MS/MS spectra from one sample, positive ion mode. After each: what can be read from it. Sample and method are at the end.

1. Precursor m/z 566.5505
# DOMINANT (> 50 %)
264.266 [C18H34N+]
# MAJOR (15–50 %)
252.264, 265.269, 282.277 [C18H36NO+], 564.520
# MINOR (4–15 %)
138.129, 248.008, 253.272, 281.198, 281.292, 283.280, 284.290, 286.305, 292.294, 299.306, 307.310, 308.292 [C20H38NO+], 309.296, 311.294 [C20H39O2+], 312.326 [C20H42NO+], 325.317, 452.478 [C30H62NO+], 464.510, 522.547, 549.735, 563.525, 564.604, 564.616
Identity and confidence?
ceramide; Cer 18:1;O2/18:0; C36H71NO3; [M+H]+. RT 737 s.

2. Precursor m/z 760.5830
# DOMINANT (> 50 %)
184.072
# MAJOR (15–50 %)
494.564 [C34H72N+]
# MINOR (4–15 %)
97.077, 107.020, 108.080 [C7H10N+], 110.073, 124.087, 129.055 [C6H9O3+], 133.099, 136.113, 164.004, 185.077, 216.922, 265.205, 313.269, 337.276, 338.278 [C17H41NO3P+], 351.201, 361.037, 474.419, 491.487, 501.462 [C34H61O2+], 573.396, 639.514, 698.465, 725.553, 757.624, 758.573
What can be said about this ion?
Level 3: PC 34:1 | C42H82NO8P | [M+H]+. Sum composition; the individual chains are not resolved. RT 702 s.

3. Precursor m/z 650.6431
# DOMINANT (> 50 %)
264.266 [C18H34N+]
# MAJOR (15–50 %)
265.271, 282.276 [C18H36NO+], 283.280, 632.633 [C42H82NO2+ loss of H2O], 647.564
# MINOR (4–15 %)
99.081 [C6H11O+], 111.057, 123.043 [C7H7O2+], 125.128, 156.185, 212.214, 215.192, 252.269 [C17H34N+], 253.272, 266.287, 282.317, 283.128, 284.300, 368.398, 527.467, 536.573 [C36H74NO+], 560.488, 587.520, 614.668, 647.624, 648.555, 648.637
Best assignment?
Fragments are those of a ceramide. Mass fits Cer 18:1;O2/24:0, C42H83NO3, as [M+H]+. RT 687 s.

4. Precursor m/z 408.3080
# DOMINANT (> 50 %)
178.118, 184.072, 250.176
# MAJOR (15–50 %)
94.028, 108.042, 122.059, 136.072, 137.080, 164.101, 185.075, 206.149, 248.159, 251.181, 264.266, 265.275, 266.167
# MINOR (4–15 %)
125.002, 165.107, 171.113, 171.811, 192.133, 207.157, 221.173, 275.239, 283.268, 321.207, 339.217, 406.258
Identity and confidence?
Unassigned. RT 511 s.

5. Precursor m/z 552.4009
# DOMINANT (> 50 %)
411.380 [C26H51O3+]
# MAJOR (15–50 %)
133.067, 216.062 [C5H15NO6P+], 230.089, 266.287, 272.302, 286.308 [C18H40NO+], 336.355, 380.389 [C25H50NO+], 412.385, 431.307, 493.558, 550.410
# MINOR (4–15 %)
125.002, 149.129, 173.019 [C3H10O6P+], 173.082 [C11H11NO+•], 193.078, 198.054, 220.052, 253.254, 282.322, 285.011, 287.314, 313.230, 365.740, 507.274, 550.630
Best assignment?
LPE 23:0, C28H58NO7P, [M+H]+; lysophosphatidylethanolamine by its class-specific fragments. The spectrum gives chain length, not branching or attachment site. RT 523 s.

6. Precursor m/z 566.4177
# DOMINANT (> 50 %)
425.396 [C27H53O3+]
# MAJOR (15–50 %)
155.006, 216.060, 240.749, 282.326, 300.276, 394.398, 395.411, 426.402, 454.512, 520.581, 521.605, 564.420, 564.473
# MINOR (4–15 %)
95.086 [C7H11+], 142.030, 153.164 [C11H21+], 217.183 [C15H23N+•], 247.211, 258.274, 259.054, 264.270, 319.272, 362.224, 406.443, 460.370, 563.421, 564.534
Annotation?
lysophosphatidylethanolamine; LPE 24:0; C29H60NO7P; [M+H]+. RT 556 s.

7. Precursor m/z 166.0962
# DOMINANT (> 50 %)
124.086 [C6H10N3+ loss of C2H2O]
# MINOR (4–15 %)
99.049, 106.066 [C7H8N+ loss of CH4N2O], 107.059, 123.076, 124.108, 150.101
Which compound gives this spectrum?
Likely formula C8H11N3O ([M+H]+, ion C8H12N3O+). RT 518 s.
Candidates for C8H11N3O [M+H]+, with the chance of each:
  0.18 N-(4,6-dimethylpyrimidin-2-yl)acetamide, CC(=O)Nc1nc(C)cc(C)n1
  0.82 not listed

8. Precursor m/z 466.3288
# DOMINANT (> 50 %)
294.314 [C20H40N+]
# MAJOR (15–50 %)
295.317, 312.323 [C20H42NO+]
# MINOR (4–15 %)
155.009 [C3H8O5P+], 392.293 [C20H43NO4P+ loss of C3H6O2]
# TRACE (≤ 4 %)
97.104, 98.985, 111.118, 112.111, 115.077, 136.016, 144.019, 166.082, 167.119, 193.966, 215.119, 227.167, 255.991, 289.694, 296.322, 298.991, 313.331, 316.991, 322.303, 349.244, 377.187, 393.295, 448.316
What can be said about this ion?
Likely formula C23H48NO6P ([M+H]+, ion C23H49NO6P+). Class: Glycerophospholipids. RT 441 s.
Candidates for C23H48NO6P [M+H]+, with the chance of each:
  0.09 CCCCCCCCC=CCCCCCCCCNCCOP(=O)(O)OCC(O)CO (in silico)
  0.91 not listed

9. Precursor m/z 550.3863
# DOMINANT (> 50 %)
184.072
# MAJOR (15–50 %)
104.107 [C5H14NO+], 270.315 [C18H40N+], 550.383 [C28H57NO7P+ (precursor)]
# MINOR (4–15 %)
119.084 [C9H11+], 120.099, 133.083, 149.141, 157.087, 181.037, 185.074, 249.067 [C13H14O3P+], 250.969, 251.101, 321.226, 322.333, 327.227 [C15H36O5P+], 367.322, 371.709, 412.298, 417.814, 426.658, 478.338, 479.232, 479.330 [C28H48O4P+ loss of H9NO3], 488.276, 508.425, 519.316
Annotation?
Lipid: LPC 20:1 (C28H56NO7P, [M+H]+). RT 441 s.

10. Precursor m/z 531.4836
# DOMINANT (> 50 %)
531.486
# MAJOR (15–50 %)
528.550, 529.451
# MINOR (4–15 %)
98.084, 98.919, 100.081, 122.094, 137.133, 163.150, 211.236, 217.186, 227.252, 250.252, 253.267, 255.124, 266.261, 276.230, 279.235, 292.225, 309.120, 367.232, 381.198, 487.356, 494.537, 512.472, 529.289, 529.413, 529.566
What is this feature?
Not annotated. RT 672 s.

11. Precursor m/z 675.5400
# DOMINANT (> 50 %)
184.072
# MAJOR (15–50 %)
166.095, 185.074, 536.502 [C34H66NO3+]
# MINOR (4–15 %)
125.089, 149.020, 167.083 [C6H16O3P+], 177.167, 253.210, 259.067, 264.268 [C18H34N+], 277.176, 282.275, 293.299, 313.272 [C19H37O3+], 325.255, 326.264, 328.239, 350.242 [C17H37NO4P+], 414.421, 438.511, 510.539, 537.503, 557.537, 672.051, 673.520, 673.570, 673.623
Annotation?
Lipid: SM 32:1;O2 (C37H75N2O6P, [M+H]+). RT 596 s.

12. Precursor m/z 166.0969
# DOMINANT (> 50 %)
124.087 [C6H10N3+ loss of C2H2O]
# MAJOR (15–50 %)
107.060 [C6H7N2+ loss of C2H5NO]
# MINOR (4–15 %)
83.061, 109.084, 123.079 [C6H9N3+•], 125.089, 126.071, 151.075
# TRACE (≤ 4 %)
94.065, 105.045, 108.053, 122.075
Identity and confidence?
Likely formula C8H11N3O ([M+H]+, ion C8H12N3O+). Class: Organonitrogen compounds. RT 673 s.
Candidates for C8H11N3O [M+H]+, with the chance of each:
  0.05 N-(4,6-dimethylpyrimidin-2-yl)acetamide, CC(=O)Nc1nc(C)cc(C)n1
  0.05 N-(2,5-dimethylpyrimidin-4-yl)acetamide, CC(=O)Nc1nc(C)ncc1C (in silico)
  0.90 not listed

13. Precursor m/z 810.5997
# DOMINANT (> 50 %)
184.071, 207.998
# MAJOR (15–50 %)
146.990, 323.365 [C23H47+], 337.273 [C21H37O3+], 361.274, 494.562 [C34H72N+], 495.573, 605.540, 627.525, 672.661
# MINOR (4–15 %)
111.116 [C8H15+], 120.968 [C2H2O4P+], 147.164, 161.127, 205.098 [C9H18O3P+], 229.197, 230.035, 233.119 [C17H15N+•], 277.284, 314.148, 363.290, 481.254 [C25H40NO6P+•], 614.620 [C42H80NO+], 667.420, 667.600 [C45H79O3+], 751.512, 810.593 [C46H85NO8P+ (precursor)]
Which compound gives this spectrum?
Fragments are those of a phosphatidylcholine. Mass fits PC 38:4, C46H84NO8P, as [M+H]+. RT 708 s.

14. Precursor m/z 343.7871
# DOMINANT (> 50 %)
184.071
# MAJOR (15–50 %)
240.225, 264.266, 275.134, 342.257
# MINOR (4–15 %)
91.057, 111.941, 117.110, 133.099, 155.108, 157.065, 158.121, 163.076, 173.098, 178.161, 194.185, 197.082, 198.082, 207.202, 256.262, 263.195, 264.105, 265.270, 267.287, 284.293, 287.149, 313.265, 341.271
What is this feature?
Unknown. RT 555 s.

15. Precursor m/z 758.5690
# DOMINANT (> 50 %)
184.072
# MAJOR (15–50 %)
337.269, 494.563 [C34H72N+]
# MINOR (4–15 %)
95.060, 98.076, 129.055 [C6H9O3+], 133.083, 155.012, 168.180, 175.154, 184.108 [C6H19NO3P+], 185.079, 206.127, 264.266 [C18H34N+], 265.140, 296.145, 300.285, 340.295, 367.391 [C25H51O+], 415.416, 495.565, 574.477, 575.482, 619.523, 646.313, 664.455, 697.481, 758.575 [C42H81NO8P+ (precursor)]
What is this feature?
PC 34:2, C42H80NO8P, [M+H]+; phosphatidylcholine by its class-specific fragments. RT 698 s.

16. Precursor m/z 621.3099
# DOMINANT (> 50 %)
279.111, 509.186 [C25H35O7P2+]
# MAJOR (15–50 %)
223.051 [C11H12O3P+], 224.055, 271.204 [C19H27O+], 282.281, 335.174, 336.178, 453.123 [C21H27O7P2+], 510.187, 565.248 [C29H43O7P2+ loss of C4H8]
# MINOR (4–15 %)
159.079 [C11H11O+], 184.070, 197.129 [C8H22O3P+], 215.143 [C15H19O+], 241.063, 264.267, 280.116, 281.125, 295.144 [C16H24O3P+], 297.136 [C12H27O4P2+], 339.283, 377.096, 454.123, 481.428, 511.200 [C25H37O7P2+], 619.419, 621.305 [C33H51O7P2+ (precursor)]
Identity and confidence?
Likely formula C33H50O7P2 ([M+H]+, ion C33H51O7P2+). RT 561 s.
Candidates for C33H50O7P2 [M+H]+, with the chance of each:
  0.45 CC(C)(C)c1ccc(OP2OCC3(CO2)COP(=O)(Oc2ccc(C(C)(C)C)cc2C(C)(C)C)OC3)c(C(C)(C)C)c1
  0.55 not listed

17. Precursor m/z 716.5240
# DOMINANT (> 50 %)
184.072
# MAJOR (15–50 %)
575.503 [C37H67O4+], 577.517 [C37H69O4+]
# MINOR (4–15 %)
264.265, 337.277, 576.506, 578.523
# TRACE (≤ 4 %)
133.085, 185.075, 233.088, 239.230, 293.330, 313.270, 314.272, 465.409, 519.504, 520.508, 536.495, 713.518
Best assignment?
Ion formula C39H75NO8P+; adduct and structure open. Class: Glycerophospholipids. RT 611 s.

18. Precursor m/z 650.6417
# DOMINANT (> 50 %)
264.266 [C18H34N+]
# MAJOR (15–50 %)
265.268, 282.277 [C18H36NO+]
# MINOR (4–15 %)
135.118, 153.060, 252.268 [C17H34N+], 253.269, 268.295, 283.282, 284.295 [C18H38NO+], 292.305, 306.821, 392.383, 522.556 [C35H72NO+], 587.493, 587.531, 602.619 [C41H80NO+ loss of CH4O2], 632.629 [C42H82NO2+ loss of H2O], 633.647, 647.519, 647.538, 648.561
# TRACE (≤ 4 %)
311.312, 368.384, 369.291, 614.618, 634.681, 648.515
Annotation?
[M+H]+ of Cer 18:1;O2/24:0, C42H83NO3 (rule-based lipid annotation). RT 717 s.

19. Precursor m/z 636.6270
# DOMINANT (> 50 %)
264.267 [C18H34N+]
# MAJOR (15–50 %)
252.265, 265.268, 268.297 [C18H38N+], 282.277 [C18H36NO+]
# MINOR (4–15 %)
123.115 [C9H15+], 125.093, 167.101, 226.249, 236.150, 247.245, 250.251 [C17H32N+], 264.321, 283.276, 286.309 [C18H40NO+], 287.308, 300.285, 311.315, 337.269, 339.289 [C21H39O3+], 350.229, 368.386 [C24H50NO+], 510.557 [C34H72NO+], 600.605 [C41H78NO+ loss of 2 H2O], 617.641, 634.505, 634.594, 634.632
Annotation?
Fragments are those of a ceramide. Mass fits Cer 18:1;O2/23:0, C41H81NO3, as [M+H]+. RT 729 s.

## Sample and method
Source: Homo sapiens
Acquired on: maXis
Clinical group: cystic fibrosis
Dose: pH 6.5
Treatment: culture in medium at set pH
Material: cystic fibrosis sputum
Dataset: WinCF pH Experiment Dec 2015
